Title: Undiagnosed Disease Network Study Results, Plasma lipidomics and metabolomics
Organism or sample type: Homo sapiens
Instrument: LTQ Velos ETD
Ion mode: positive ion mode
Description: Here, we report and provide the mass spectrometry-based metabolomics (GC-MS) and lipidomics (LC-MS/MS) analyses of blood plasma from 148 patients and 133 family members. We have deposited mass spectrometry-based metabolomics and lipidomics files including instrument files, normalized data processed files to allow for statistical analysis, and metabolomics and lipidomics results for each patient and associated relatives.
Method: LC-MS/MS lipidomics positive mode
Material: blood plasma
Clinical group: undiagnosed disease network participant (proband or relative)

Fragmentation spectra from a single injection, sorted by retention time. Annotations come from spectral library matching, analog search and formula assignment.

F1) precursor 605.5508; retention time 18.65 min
strong (>30%): 95.085 [C7H11+] 109.101 [C8H13+] 605.551 [C39H73O4+ precursor]
medium (5-30%): 93.070 [C7H9+] 97.101 [C7H13+] 107.086 [C8H11+] 111.117 [C8H15+] 121.101 [C9H13+] 123.117 [C9H15+] 135.117 [C10H15+] 137.133 [C10H17+] 149.133 [C11H17+] 151.148 [C11H19+] 247.242 [C18H31+] 265.253 [C18H33O+] 267.269 [C18H35O+]
weak (<5%): 97.065 99.081 111.081 125.096 125.133 [C9H17+] 127.112 139.112 153.128 [C10H17O+] 163.148 [C12H19+] 165.164 [C12H21+] 167.143 177.164 179.179 205.196 249.258 [C18H33+]
ID: Ion formula C39H73O4+; adduct and structure open. Class: Glycerolipids.

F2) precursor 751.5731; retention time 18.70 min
strong (>30%): 568.508 692.500 [C38H72NNaO6P+]
medium (5-30%): 146.982 [C2H5NaO4P+]
weak (<5%): 528.515 546.526 751.575 [C41H81N2NaO6P+ precursor]
ID: Lipid SM 36:2;O2 (C41H81N2O6P, [M+Na]+); chains and positions are not fixed.

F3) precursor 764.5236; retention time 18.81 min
strong (>30%): 623.504 [C41H67O4+]
medium (5-30%): 91.054 [C7H7+] 93.070 [C7H9+] 95.085 [C7H11+] 105.070 [C8H9+] 107.086 [C8H11+] 109.101 [C8H13+] 117.070 [C9H9+] 119.086 [C9H11+] 121.101 [C9H13+] 123.117 [C9H15+] 131.086 [C10H11+] 133.101 [C10H13+] 145.101 [C11H13+] 159.117 [C12H15+] 184.074 [C5H15NO4P+] 239.237 [C16H31O+] 313.274 [C19H37O3+] 354.280 [C24H36NO+] 385.275 [C25H37O3+]
weak (<5%): 97.101 [C7H13+] 129.070 [C10H9+] 135.117 137.133 143.086 147.117 157.101 161.132 169.101 171.117 173.133 201.164 [C15H21+] 282.280 [C18H36NO+]
ID: Ion formula C43H75NO8P+; adduct and structure open. Class: Glycerophospholipids.

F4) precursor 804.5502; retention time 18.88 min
strong (>30%): 146.982 [C2H5NaO4P+] 621.486
medium (5-30%): 313.274 [C19H37O3+] 599.504 [C39H67O4+] 745.479 [C41H71NaO8P+]
weak (<5%): 184.074 489.238 [C25H39NaO6P+] 804.552 [C44H80NNaO8P+ precursor]
ID: C44H80NNaO8P+; most likely C44H80NO8P as [M+Na]+. No structure assigned. Class: Glycerophospholipids.

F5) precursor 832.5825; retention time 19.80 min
strong (>30%): 146.982 [C2H5NaO4P+] 627.535 649.517
medium (5-30%): 491.254 [C25H41NaO6P+] 773.510 [C43H75NaO8P+]
weak (<5%): 467.254 832.579 [C46H84NNaO8P+ precursor]
ID: C46H84NNaO8P+; most likely C46H84NO8P as [M+Na]+. No structure assigned. Class: Glycerophospholipids.

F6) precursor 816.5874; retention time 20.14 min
strong (>30%): 146.982 [C2H5NaO4P+] 611.541 [C41H71O3+] 633.523 757.516 [C43H75NaO7P+]
medium (5-30%): 97.101 [C7H13+] 111.117 [C8H15+] 816.589 [C46H84NNaO7P+ precursor]
weak (<5%): 95.085 184.074 634.532 758.521
ID: C46H84NNaO7P+; most likely C46H84NO7P as [M+Na]+. No structure assigned. Class: Glycerophospholipids.

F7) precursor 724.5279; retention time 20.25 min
strong (>30%): 266.285 [C18H36N+] 361.274 [C23H37O3+] 364.262 [C18H39NO4P+]
medium (5-30%): 91.054 [C7H7+] 93.070 [C7H9+] 95.085 [C7H11+] 105.070 [C8H9+] 107.086 [C8H11+] 109.101 [C8H13+] 117.070 [C9H9+] 119.086 [C9H11+] 121.101 [C9H13+] 129.055 [C6H9O3+] 131.086 [C10H11+] 133.101 [C10H13+] 135.117 [C10H15+] 145.102 [C11H13+] 147.117 [C11H15+] 157.101 [C12H13+] 161.133 [C12H17+] 171.117 [C13H15+] 175.148 [C13H19+] 185.133 [C14H17+] 203.180 [C15H23+] 269.227 [C20H29+]
weak (<5%): 97.065 [C6H9O+] 123.081 123.117 129.070 143.086 149.096 159.117 187.148 189.164 201.164 284.295
ID: Ion formula C41H75NO7P+; adduct and structure open. Class: Glycerophospholipids.

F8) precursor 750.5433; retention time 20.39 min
strong (>30%): 361.275 [C23H37O3+] 387.290 [C25H39O3+] 390.278 [C20H41NO4P+]
medium (5-30%): 91.054 [C7H7+] 93.070 [C7H9+] 95.086 [C7H11+] 105.070 [C8H9+] 107.086 [C8H11+] 109.101 [C8H13+] 117.070 [C9H9+] 119.086 [C9H11+] 121.101 [C9H13+] 129.055 [C6H9O3+] 131.086 [C10H11+] 133.101 [C10H13+] 135.117 [C10H15+] 145.102 [C11H13+] 147.117 [C11H15+] 157.102 [C12H13+] 161.133 [C12H17+] 171.117 [C13H15+] 175.148 [C13H19+] 203.180 [C15H23+] 266.285 [C18H36N+] 269.227 [C20H29+] 292.301 [C20H38N+] 364.262 [C18H39NO4P+]
weak (<5%): 97.065 123.117 143.086 149.133 159.117 [C12H15+] 173.133 185.133 [C14H17+] 187.148 530.532
ID: Ion formula C43H77NO7P+; adduct and structure open. Class: Glycerophospholipids.

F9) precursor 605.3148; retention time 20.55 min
strong (>30%): 271.206 [C19H27O+] 279.115 [C15H20O3P+] 335.178 [C19H28O3P+] 605.317 [C33H51O6P2+ precursor]
medium (5-30%): 159.081 [C11H11O+] 193.042 213.164 [C16H21+] 215.143 [C15H19O+] 223.052 [C11H12O3P+] 241.063 243.175 [C17H23O+] 297.125 343.086 361.096 493.192
weak (<5%): 121.101 147.117 197.133 205.042 215.084 225.068 281.130 353.187 399.150 417.161 437.128 549.255
ID: Level 2: Bis (2,4-di-tert-butylphenyl) pentaerythritol diphosphite | C33H50O6P2 | [M+H]+ | CC(C)(C)c1ccc(OP2OCC3(CO2)COP(Oc2ccc(C(C)(C)C)cc2C(C)(C)C)OC3)c(C(C)(C)C)c1

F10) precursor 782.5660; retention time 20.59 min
strong (>30%): 146.982 [C2H5NaO4P+] 577.520 [C37H69O4+] 599.502
medium (5-30%): 184.074 467.254 [C23H41NaO6P+] 723.494 [C39H73NaO8P+] 782.568 [C42H82NNaO8P+ precursor]
weak (<5%): 265.253 441.238
ID: Lipid PC 34:1 (C42H82NO8P, [M+Na]+); chains and positions are not fixed.

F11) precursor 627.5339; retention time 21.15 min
strong (>30%): 95.085 [C7H11+] 341.306 [C21H41O3+] 627.534 [C41H71O4+ precursor]
medium (5-30%): 91.054 [C7H7+] 93.070 [C7H9+] 97.101 [C7H13+] 105.070 [C8H9+] 107.085 [C8H11+] 109.101 [C8H13+] 111.117 [C8H15+] 117.070 [C9H9+] 119.086 [C9H11+] 121.101 [C9H13+] 123.117 [C9H15+] 131.086 [C10H11+] 133.101 [C10H13+] 147.117 [C11H15+] 157.101 [C12H13+] 203.180 [C15H23+] 267.269 [C18H35O+] 395.316 [C24H43O4+]
weak (<5%): 97.065 [C6H9O+] 123.081 129.070 135.117 [C10H15+] 137.133 [C10H17+] 143.086 145.102 161.133 [C12H17+] 171.118 [C13H15+] 175.149 185.133 269.232 283.264 285.279 339.289
ID: C41H71O4+; most likely C41H72O5 as [M+H-H2O]+. No structure assigned. Class: Glycerolipids.

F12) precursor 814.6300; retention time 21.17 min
strong (>30%): 184.072
medium (5-30%): 185.069 [C8H11NO4+•]
weak (<5%): 186.066
ID: [M+H]+ of PC 38:2, C46H88NO8P (rule-based lipid annotation).

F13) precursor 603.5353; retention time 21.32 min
strong (>30%): 95.085 [C7H11+] 109.101 [C8H13+] 603.535 [C39H71O4+ precursor]
medium (5-30%): 93.070 [C7H9+] 97.101 [C7H13+] 107.086 [C8H11+] 111.117 [C8H15+] 119.086 [C9H11+] 121.101 [C9H13+] 123.117 [C9H15+] 133.101 [C10H13+] 135.117 [C10H15+] 137.133 [C10H17+] 147.117 [C11H15+] 149.133 [C11H17+] 151.148 [C11H19+] 161.133 [C12H17+] 163.148 [C12H19+] 175.148 [C13H19+] 245.227 [C18H29+] 263.238 [C18H31O+] 267.269 [C18H35O+]
weak (<5%): 91.054 [C7H7+] 97.065 99.081 105.070 [C8H9+] 111.080 125.133 127.112 153.128 [C10H17O+] 165.164 177.164 189.164 [C14H21+] 193.160 249.258 [C18H33+] 319.265
ID: C39H71O4+; most likely C39H72O5 as [M+H-H2O]+. No structure assigned. Class: Glycerolipids.

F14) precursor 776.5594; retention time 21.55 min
strong (>30%): 385.275 [C25H37O3+]
medium (5-30%): 91.054 [C7H7+] 93.070 [C7H9+] 95.085 [C7H11+] 105.070 [C8H9+] 119.086 [C9H11+] 131.086 [C10H11+] 133.101 [C10H13+] 184.074 [C5H15NO4P+] 294.316 [C20H40N+] 392.293 [C20H43NO4P+]
weak (<5%): 107.086 [C8H11+] 109.101 117.070 [C9H9+] 121.101 [C9H13+] 129.070 135.117 143.086 145.102 [C11H13+] 146.982 147.117 159.117 161.133 185.077 652.537
ID: Ion formula C45H79NO7P+; adduct and structure open. Class: Glycerophospholipids.

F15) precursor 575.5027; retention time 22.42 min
strong (>30%): 95.085 [C7H11+] 109.101 [C8H13+] 575.504 [C37H67O4+ precursor]
medium (5-30%): 93.070 [C7H9+] 97.101 [C7H13+] 107.086 [C8H11+] 121.101 [C9H13+] 123.117 [C9H15+] 133.101 [C10H13+] 135.117 [C10H15+] 137.133 [C10H17+] 149.133 [C11H17+] 151.148 [C11H19+] 161.133 [C12H17+] 163.148 [C12H19+] 175.148 [C13H19+] 239.238 [C16H31O+] 245.227 [C18H29+] 263.237 [C18H31O+] 313.275 [C19H37O3+]
weak (<5%): 91.054 [C7H7+] 99.080 105.070 [C8H9+] 111.117 [C8H15+] 119.086 [C9H11+] 125.133 139.112 147.117 [C11H15+] 153.128 165.164 [C12H21+] 177.164 [C13H21+] 189.164 [C14H21+] 219.211 221.227 [C16H29+] 264.241 319.264 [C21H35O2+]
ID: Ion formula C37H67O4+; adduct and structure open. Class: Glycerolipids.

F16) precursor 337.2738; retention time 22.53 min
strong (>30%): 337.275 [C21H37O3+ precursor]
medium (5-30%): 95.085 [C7H11+] 97.101 [C7H13+] 109.101 [C8H13+] 121.101 [C9H13+] 123.117 [C9H15+] 263.237 [C18H31O+]
weak (<5%): 91.054 [C7H7+] 93.070 [C7H9+] 97.065 [C6H9O+] 99.080 [C6H11O+] 105.070 [C8H9+] 107.086 [C8H11+] 111.080 [C7H11O+] 111.117 [C8H15+] 119.086 [C9H11+] 125.096 [C8H13O+] 133.101 [C10H13+] 135.117 [C10H15+] 137.097 [C9H13O+] 137.133 [C10H17+] 139.112 [C9H15O+] 147.117 [C11H15+] 149.133 [C11H17+] 151.112 [C10H15O+] 151.148 [C11H19+] 161.133 [C12H17+] 163.148 [C12H19+] 165.128 [C11H17O+] 165.164 [C12H21+] 175.149 [C13H19+] 177.164 [C13H21+] 189.164 [C14H21+] 193.159 [C13H21O+] 203.180 [C15H23+] 245.227 [C18H29+]
ID: Ion formula C21H37O3+; adduct and structure open.

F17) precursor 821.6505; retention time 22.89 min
strong (>30%): 638.585 762.578 [C43H82NNaO6P+]
medium (5-30%): 146.982 [C2H5NaO4P+]
weak (<5%): 598.594 616.603 821.652 [C46H91N2NaO6P+ precursor]
ID: C46H91N2NaO6P+; most likely C46H91N2O6P as [M+Na]+. No structure assigned. Class: Sphingolipids.

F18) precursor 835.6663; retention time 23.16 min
strong (>30%): 652.602 653.606 776.595 [C44H84NNaO6P+]
medium (5-30%): 146.982 [C2H5NaO4P+] 777.599
weak (<5%): 612.610 630.621 835.669 [C47H93N2NaO6P+ precursor]
ID: C47H93N2NaO6P+; most likely C47H93N2O6P as [M+Na]+. No structure assigned. Class: Sphingolipids.
